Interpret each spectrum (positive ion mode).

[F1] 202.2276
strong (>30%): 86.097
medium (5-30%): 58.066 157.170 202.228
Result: Composition C11H28N3+; not identified further. Likely class: Organonitrogen compounds. Eluted at 0.1 min.
Peak formulas, by exact mass: 202.228 = C11H28N3+ precursor | 157.170 = C9H21N2+ (loss of C2H7N) | 86.097 = C5H12N+ | 58.066 = C3H8N+
Structure candidates for C11H27N3 [M+H]+, most likely first: 2,6,10-Trimethyl-2,6,10-triazaundecane, CN(C)CCCN(C)CCCN(C)C: 37% | something else: 63%

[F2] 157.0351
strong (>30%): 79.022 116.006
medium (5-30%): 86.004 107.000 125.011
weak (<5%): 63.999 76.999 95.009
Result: Composition C4H13O2S2+; not identified further. Eluted at 0.3 min.
Peak formulas, by exact mass: 79.022 = C2H7OS+ (loss of C2H6OS)

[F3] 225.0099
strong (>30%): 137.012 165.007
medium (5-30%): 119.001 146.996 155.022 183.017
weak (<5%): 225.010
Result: Tentative composition C7H10KN2O2S+. Eluted at 1.0 min.
Peak formulas, by exact mass: 225.010 = C7H10KN2O2S+ precursor | 165.007 = C5H6KN2O2+ (loss of C2H4S) | 155.022 = C4H8KN2O2+ (loss of C3H2S) | 146.996 = C5H4KN2O+ (loss of C2H6OS) | 137.012 = C4H6KN2O+ (loss of C3H4OS) | 119.001 = C4H4KN2+

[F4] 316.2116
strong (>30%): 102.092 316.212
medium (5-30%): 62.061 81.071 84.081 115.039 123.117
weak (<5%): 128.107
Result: C16H30NO5+; most likely C16H29NO5 as [M+H]+. No structure assigned. Eluted at 1.1 min.
Peak formulas, by exact mass: 316.212 = C16H30NO5+ precursor | 128.107 = C7H14NO+ | 123.117 = C9H15+ | 115.039 = C5H7O3+ | 102.092 = C5H12NO+ | 84.081 = C5H10N+ | 81.071 = C6H9+ | 62.061 = C2H8NO+
Structure candidates for C16H29NO5 [M+H]+, most likely first: COC(=O)CCC(=O)OCCN1C(C)(C)CC(O)CC1(C)C: 11% | CC1(C)CC(OC(=O)CCCC(=O)O)CC(C)(C)N1CCO (in silico): 3% | COC(=O)CCC(=O)OC1CC(C)(C)N(CCO)C(C)(C)C1 (in silico): 3% | something else: 83%

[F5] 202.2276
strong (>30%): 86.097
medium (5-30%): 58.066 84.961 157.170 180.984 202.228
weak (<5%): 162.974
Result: Composition C11H28N3+; not identified further. Eluted at 1.6 min.
Peak formulas, by exact mass: 202.228 = C11H28N3+ precursor | 157.170 = C9H21N2+ (loss of C2H7N) | 86.097 = C5H12N+ | 58.066 = C3H8N+
Structure candidates for C11H27N3 [M+H]+, most likely first: 2,6,10-Trimethyl-2,6,10-triazaundecane, CN(C)CCCN(C)CCCN(C)C: 50% | something else: 50%

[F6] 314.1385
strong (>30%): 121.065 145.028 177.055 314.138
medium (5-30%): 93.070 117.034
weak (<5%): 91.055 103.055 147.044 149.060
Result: Neutral formula C18H19NO4 ([M+H]+); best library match feruloyltyramine, SMILES COc1cc(C=CC(=O)NCCc2ccc(O)cc2)ccc1O. Eluted at 2.1 min.
Peak formulas, by exact mass: 314.138 = C18H20NO4+ precursor | 177.055 = C10H9O3+ feruloyl acylium | 149.060 = C9H9O2+ from *C=Cc1ccc(O)c(OC)c1 | 147.044 = C9H7O2+ coumaroyl acylium | 145.028 = C9H5O2+ | 121.065 = C8H9O+ from *CCc1ccc(O)cc1 | 117.034 = C8H5O+ | 103.055 = C8H7+ | 93.070 = C7H9+ | 91.055 = C7H7+ benzyl/tropylium

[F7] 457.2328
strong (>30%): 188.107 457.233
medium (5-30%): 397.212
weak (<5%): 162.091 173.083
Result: C25H32N2O6, seen as [M+H]+. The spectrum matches Vindoline, CCC12C=CCN3CCC4(c5ccc(OC)cc5N(C)C4C(O)(C(=O)OC)C1OC(C)=O)C32 (MSI level 2). Eluted at 2.4 min.
Peak formulas, by exact mass: 457.233 = C25H33N2O6+ precursor | 188.107 = C12H14NO+

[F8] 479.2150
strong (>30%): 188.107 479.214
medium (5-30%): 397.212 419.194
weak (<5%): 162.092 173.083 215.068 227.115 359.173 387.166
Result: Level 2: Vindoline | C25H32N2O6 | [M+Na]+ | c1cc2c(cc1OC)N(C)C1C(O)(C(=O)OC)C(OC(C)=O)C3(CC)C=CCN4CCC21C43. Eluted at 2.4 min.
Peak formulas, by exact mass: 479.214 = C25H32N2NaO6+ precursor | 397.212 = C21H30N2NaO4+ (loss of C4H2O2) | 359.173 = C21H24N2NaO2+ | 188.107 = C12H14NO+

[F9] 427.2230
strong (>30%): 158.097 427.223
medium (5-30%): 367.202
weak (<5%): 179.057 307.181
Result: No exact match. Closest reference: Vindoline, CCC12C=CCN3CCC4(c5ccc(OC)cc5N(C)C4C(O)(C(=O)OC)C1OC(C)=O)C32 ([M+H]+ 457.2333), shifted by -30.0106 (-CH2O). Ion C24H31N2O5+, neutral C24H30N2O5. Eluted at 2.4 min.
Peak formulas, by exact mass: 427.223 = C24H31N2O5+ precursor | 367.202 = C22H27N2O3+ (loss of C2H4O2) | 307.181 = C20H23N2O+ | 158.097 = C11H12N+

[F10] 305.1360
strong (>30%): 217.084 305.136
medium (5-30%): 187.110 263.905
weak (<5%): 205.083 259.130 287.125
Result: C15H22NaO5+; most likely C15H22O5 as [M+Na]+. No structure assigned. Eluted at 2.5 min.
Peak formulas, by exact mass: 305.136 = C15H22NaO5+ precursor | 217.084 = C11H14NaO3+ (loss of C4H8O2) | 187.110 = C11H16NaO+
Structure candidates for C15H22O5 [M+Na]+, most likely first: artemisinin, CC1CCC2C(C)C(=O)OC3OC4(C)CCC1C32OO4: 13% | something else: 87%

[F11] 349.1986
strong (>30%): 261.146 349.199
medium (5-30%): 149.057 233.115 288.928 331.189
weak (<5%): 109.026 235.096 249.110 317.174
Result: C18H30NaO5+; most likely C18H30O5 as [M+Na]+. No structure assigned. Eluted at 2.5 min.
Peak formulas, by exact mass: 349.199 = C18H30NaO5+ precursor | 331.189 = C18H28NaO4+ (loss of H2O) | 261.146 = C14H22NaO3+ (loss of C4H8O2) | 233.115 = C12H18NaO3+ | 149.057 = C7H10NaO2+

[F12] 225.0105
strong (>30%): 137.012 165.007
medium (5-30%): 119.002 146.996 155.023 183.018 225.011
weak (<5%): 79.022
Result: Tentative composition C7H10KN2O2S+. Eluted at 2.6 min.
Peak formulas, by exact mass: 225.011 = C7H10KN2O2S+ precursor | 165.007 = C5H6KN2O2+ (loss of C2H4S) | 155.023 = C4H8KN2O2+ (loss of C3H2S) | 146.996 = C5H4KN2O+ (loss of C2H6OS) | 137.012 = C4H6KN2O+ (loss of C3H4OS) | 119.002 = C4H4KN2+

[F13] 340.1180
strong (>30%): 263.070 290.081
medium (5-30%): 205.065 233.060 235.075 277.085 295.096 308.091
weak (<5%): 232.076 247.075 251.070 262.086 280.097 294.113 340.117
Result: C19H18NO5+; most likely C19H17NO5 as [M+H]+. No structure assigned. Eluted at 2.9 min.
Peak formulas, by exact mass: 340.117 = C19H18NO5+ precursor | 308.091 = C18H14NO4+ (loss of CH4O) | 295.096 = C18H15O4+ (loss of CH3NO) | 290.081 = C18H12NO3+ (loss of CH6O2) | 263.070 = C17H11O3+ (loss of C2H7NO2) | 251.070 = C16H11O3+ (loss of C3H7NO2) | 235.075 = C16H11O2+ | 233.060 = C16H9O2+ | 205.065 = C15H9O+

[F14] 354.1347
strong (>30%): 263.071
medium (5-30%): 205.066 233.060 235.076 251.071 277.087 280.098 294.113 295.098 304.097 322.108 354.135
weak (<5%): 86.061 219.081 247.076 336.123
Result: Composition C20H20NO5+; not identified further. Eluted at 3.0 min.
Peak formulas, by exact mass: 354.135 = C20H20NO5+ precursor | 322.108 = C19H16NO4+ (loss of CH4O) | 304.097 = C19H14NO3+ (loss of CH6O2) | 295.098 = C18H15O4+ (loss of C2H5NO) | 294.113 = C18H16NO3+ (loss of C2H4O2) | 280.098 = C17H14NO3+ (loss of C3H6O2) | 277.087 = C18H13O3+ (loss of C2H7NO2) | 263.071 = C17H11O3+ (loss of C3H9NO2) | 251.071 = C16H11O3+ | 247.076 = C17H11O2+ | 235.076 = C16H11O2+ | 233.060 = C16H9O2+ | 205.066 = C15H9O+

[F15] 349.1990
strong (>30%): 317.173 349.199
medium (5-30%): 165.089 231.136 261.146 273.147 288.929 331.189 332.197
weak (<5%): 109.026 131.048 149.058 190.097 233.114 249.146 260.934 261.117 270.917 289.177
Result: C18H30NaO5+; most likely C18H30O5 as [M+Na]+. No structure assigned. Eluted at 3.0 min.
Peak formulas, by exact mass: 349.199 = C18H30NaO5+ precursor | 331.189 = C18H28NaO4+ (loss of H2O) | 317.173 = C17H26NaO4+ (loss of CH4O) | 273.147 = C15H22NaO3+ (loss of C3H8O2) | 261.146 = C14H22NaO3+ (loss of C4H8O2) | 231.136 = C13H20NaO2+ | 165.089 = C8H14NaO2+

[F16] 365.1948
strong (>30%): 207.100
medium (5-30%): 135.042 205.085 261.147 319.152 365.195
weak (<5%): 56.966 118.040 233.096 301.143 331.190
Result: C18H30NaO6+; most likely C18H30O6 as [M+Na]+. No structure assigned. Eluted at 3.4 min.
Peak formulas, by exact mass: 365.195 = C18H30NaO6+ precursor | 319.152 = C16H24NaO5+ (loss of C2H6O) | 261.147 = C14H22NaO3+ | 207.100 = C10H16NaO3+ | 205.085 = C10H14NaO3+ | 135.042 = C6H8NaO2+

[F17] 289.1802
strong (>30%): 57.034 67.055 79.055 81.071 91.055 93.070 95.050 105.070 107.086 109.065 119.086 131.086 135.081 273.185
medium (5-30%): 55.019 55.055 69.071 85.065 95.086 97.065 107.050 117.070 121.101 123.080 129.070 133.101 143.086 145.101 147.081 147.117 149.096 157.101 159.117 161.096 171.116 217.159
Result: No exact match. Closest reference: FA 18:4;O ([M+H-H2O]+ 275.2006), shifted by +13.9793 (+O -H2). Ion formula C18H25O3+. The scaffold is a hypothesis. Eluted at 3.4 min.
Peak formulas, by exact mass: 161.096 = C11H13O+ | 159.117 = C12H15+ | 157.101 = C12H13+ | 147.081 = C10H11O+ | 145.101 = C11H13+ | 143.086 = C11H11+ | 135.081 = C9H11O+ | 133.101 = C10H13+ | 131.086 = C10H11+ | 123.080 = C8H11O+ | 121.101 = C9H13+ | 119.086 = C9H11+ | 117.070 = C9H9+ | 109.065 = C7H9O+ | 107.086 = C8H11+ | 107.050 = C7H7O+ | 105.070 = C8H9+ | 97.065 = C6H9O+ | 95.086 = C7H11+ | 95.050 = C6H7O+ | 93.070 = C7H9+ | 91.055 = C7H7+ | 81.071 = C6H9+ | 79.055 = C6H7+ | 69.071 = C5H9+ | 67.055 = C5H7+ | 57.034 = C3H5O+ | 55.055 = C4H7+ | 55.019 = C3H3O+

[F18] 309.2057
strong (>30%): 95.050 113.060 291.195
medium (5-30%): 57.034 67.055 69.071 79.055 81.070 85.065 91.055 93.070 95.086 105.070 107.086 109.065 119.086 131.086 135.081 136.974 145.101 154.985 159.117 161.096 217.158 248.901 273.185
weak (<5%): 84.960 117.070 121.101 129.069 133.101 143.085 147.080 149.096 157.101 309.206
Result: Composition C18H29O4+; not identified further. Eluted at 3.4 min.
Peak formulas, by exact mass: 309.206 = C18H29O4+ precursor | 291.195 = C18H27O3+ (loss of H2O) | 273.185 = C18H25O2+ (loss of 2 H2O) | 161.096 = C11H13O+ | 159.117 = C12H15+ | 149.096 = C10H13O+ | 147.080 = C10H11O+ | 145.101 = C11H13+ | 143.085 = C11H11+ | 135.081 = C9H11O+ | 133.101 = C10H13+ | 131.086 = C10H11+ | 119.086 = C9H11+ | 117.070 = C9H9+ | 113.060 = C6H9O2+ | 109.065 = C7H9O+ | 107.086 = C8H11+ | 105.070 = C8H9+ | 95.086 = C7H11+ | 95.050 = C6H7O+ | 93.070 = C7H9+ | 91.055 = C7H7+ | 85.065 = C5H9O+ | 81.070 = C6H9+ | 79.055 = C6H7+ | 69.071 = C5H9+ | 67.055 = C5H7+ | 57.034 = C3H5O+

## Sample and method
Organism or sample type: Givotia madagascariensis
Mass spectrometer: Q Exactive
Preparation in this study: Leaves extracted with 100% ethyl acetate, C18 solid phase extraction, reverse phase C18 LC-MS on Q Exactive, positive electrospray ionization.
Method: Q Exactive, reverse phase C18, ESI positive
Extract: ethyl acetate (100%)
Material: leaves
Dataset: sdiv ecometabolomics toydataset
Repository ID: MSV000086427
